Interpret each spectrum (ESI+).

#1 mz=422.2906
83.086; 38
89.060; 68
109.101; 410 C8H13+
110.105; 40
127.112; 1000 C8H15O+
128.115; 100
149.023; 759 C8H5O3+
150.027; 47
167.034; 69 C8H7O4+
255.232; 39
Assignment: Tentative composition C24H40NO5+. (p = 0.86). It comes off at 340 s.

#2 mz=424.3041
89.060; 45
95.086; 32
109.101; 23
111.117; 28
127.112; 30
149.023; 1000 C8H5O3+
150.027; 120
167.034; 218 C8H7O4+
168.037; 26
279.159; 32
Assignment: C24H42NO5+; most likely C24H38O5 as [M+NH4]+. No structure assigned. (p = 0.93). It comes off at 346 s.

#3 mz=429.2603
81.070; 27 C6H9+
83.086; 52 C6H11+
85.102; 30 C6H13+
149.023; 89 C8H5O3+
169.120; 36 C8H18NaO2+
189.016; 69 C8H6NaO4+
301.141; 74 C16H22NaO4+
317.136; 164 C16H22NaO5+
318.139; 29
429.261; 1000 C24H38NaO5+ (precursor)
Assignment: C24H38NaO5+; most likely C24H38O5 as [M+Na]+. No structure assigned. (p = 0.92). It comes off at 345 s.

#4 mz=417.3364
81.070; 383 C6H9+
95.086; 716 C7H11+
109.102; 416 C8H13+
145.101; 432 C11H13+
147.117; 384 C11H15+
159.117; 502 C12H15+
353.320; 1000 C26H41+ (loss of CH2O2 + H2O)
371.331; 558 C26H43O+ (loss of CH2O2)
381.315; 535 C27H41O+ (loss of 2 H2O)
399.326; 838 C27H43O2+ (loss of H2O)
Assignment: C27H45O3+; most likely C27H44O3 as [M+H]+. No structure assigned. Likely class: Steroids and steroid derivatives. (p = 0.90). It comes off at 356 s.

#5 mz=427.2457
109.101; 32 C8H13+
111.044; 28 C6H7O2+
167.104; 204 C8H16NaO2+
171.005; 58
189.016; 162 C8H6NaO4+
301.141; 250 C16H22NaO4+
315.120; 151 C16H20NaO5+
316.123; 33
317.135; 46 C16H22NaO5+
427.246; 1000 C24H36NaO5+ (precursor)
Assignment: C24H36NaO5+; most likely C24H36O5 as [M+Na]+. No structure assigned. (p = 0.94). It comes off at 339 s.
Ranked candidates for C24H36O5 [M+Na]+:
  CCCCC(CC)COC(=O)c1ccccc1C(=O)OCC(CC)CCC(C)=O (in silico) 8%
  2-O-octanoyl 1-O-octyl benzene-1,2-dicarboxylate, CCCCCCCCOC(=O)c1ccccc1C(=O)OC(=O)CCCCCCC 5%
  none of these 87%

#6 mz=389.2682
85.102; 31
89.060; 46
95.086; 25
111.117; 23
149.023; 1000 C8H5O3+
150.027; 67
167.034; 123 C8H7O4+
283.263; 227
284.266; 59
Assignment: Composition C24H37O4+; not identified further. (p = 0.99). It comes off at 351 s.
Ranked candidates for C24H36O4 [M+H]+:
  2-O-(2-cyclohexylethyl) 1-O-octyl benzene-1,2-dicarboxylate, CCCCCCCCOC(=O)c1ccccc1C(=O)OCCC1CCCCC1 12%
  2-O-(2-ethylcyclohexyl) 1-O-octyl benzene-1,2-dicarboxylate, CCCCCCCCOC(=O)c1ccccc1C(=O)OC1CCCCC1CC 6%
  CCCCC(CC)COC(=O)c1ccccc1C(=O)OCCC1CCCCC1 6%
  none of these 76%

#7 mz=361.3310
85.102; 1000 C6H13+
87.045; 177 C4H7O2+
89.060; 702
97.102; 78 C7H13+
99.117; 83 C7H15+
117.091; 117 C6H13O2+
131.070; 119 C6H11O3+
133.086; 144
149.023; 735
151.096; 224 C6H15O4+
Assignment: Composition C21H45O4+; not identified further. (p = 0.99). It comes off at 355 s.

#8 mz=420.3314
127.112; 188 C8H15O+
149.023; 206
171.138; 1000 C10H19O2+
172.141; 123
Assignment: Composition C22H46NO6+; not identified further. (p = 0.91). It comes off at 344 s.
Ranked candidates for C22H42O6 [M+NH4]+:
  Triethylene glycol bis(2-ethylhexanoate), CCCCC(CC)C(=O)OCCOCCOCCOC(=O)C(CC)CCCC 14%
  2-[2-(2-octanoyloxyethoxy)ethoxy]ethyl octanoate, CCCCCCCC(=O)OCCOCCOCCOC(=O)CCCCCCC 5%
  none of these 81%

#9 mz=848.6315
85.102; 488 C6H13+
87.045; 200 C4H7O2+
89.060; 1000 C4H9O2+
97.102; 50 C7H13+
99.117; 58 C7H15+
117.091; 157 C6H13O2+
131.071; 60 C6H11O3+
133.086; 609 C6H13O3+
149.023; 64 C8H5O3+
177.112; 224 C8H17O4+
Assignment: C42H90NO15+; most likely C42H86O15 as [M+NH4]+. No structure assigned. (p = 0.91). It comes off at 341 s.
Ranked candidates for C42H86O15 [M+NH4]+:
  CCCCCCCCCCOCC(C)OCC(C)OCC(C)OCC(C)OCCOCCOCCOCCOCCOCCOCCOCCOCCOCCO (in silico) 22%
  none of these 78%

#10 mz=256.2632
81.070; 27 C6H9+
83.086; 74 C6H11+
84.081; 102 C5H10N+
85.103; 25
95.086; 34 C7H11+
97.102; 55 C7H13+
98.098; 19
215.107; 14
238.253; 27 C16H32N+ (loss of H2O)
256.263; 1000 C16H34NO+ (precursor)
Assignment: C16H34NO+; most likely C16H33NO as [M+H]+. No structure assigned. (p = 0.91). It comes off at 358 s.

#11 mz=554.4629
83.086; 90 C6H11+
85.102; 1000 C6H13+
89.060; 528
99.117; 140 C7H15+
101.096; 87 C6H13O+
117.091; 428 C6H13O2+
133.086; 179
141.164; 145 C10H21+
199.206; 113 C13H27O+
257.247; 172 C16H33O2+
Assignment: C29H64NO8+; most likely C29H60O8 as [M+NH4]+. No structure assigned. (p = 0.92). It comes off at 349 s.
Ranked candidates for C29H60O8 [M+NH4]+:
  CCCCCCCCCCOCC(C)OCC(C)OCC(C)OCC(C)OCC(C)OCCOCCO (in silico) 22%
  none of these 78%

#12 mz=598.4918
85.102; 195 C6H13+
87.045; 86 C4H7O2+
89.060; 1000
90.063; 64
97.102; 65 C7H13+
117.091; 107 C6H13O2+
133.086; 627
177.112; 223
299.295; 54 C19H39O2+
581.461; 69 C31H65O9+ (loss of NH3)
Assignment: Composition C31H68NO9+; not identified further. Likely class: Organooxygen compounds. (p = 1.00). It comes off at 379 s.

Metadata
Source given for the study: environmental samples
Mass spectrometer: Q-Exactive
Preparation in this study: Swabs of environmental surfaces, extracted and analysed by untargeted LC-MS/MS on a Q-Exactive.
Setting: human habitat
Material: environmental swab
Dataset: MS Human Habitat Group 2
Tags: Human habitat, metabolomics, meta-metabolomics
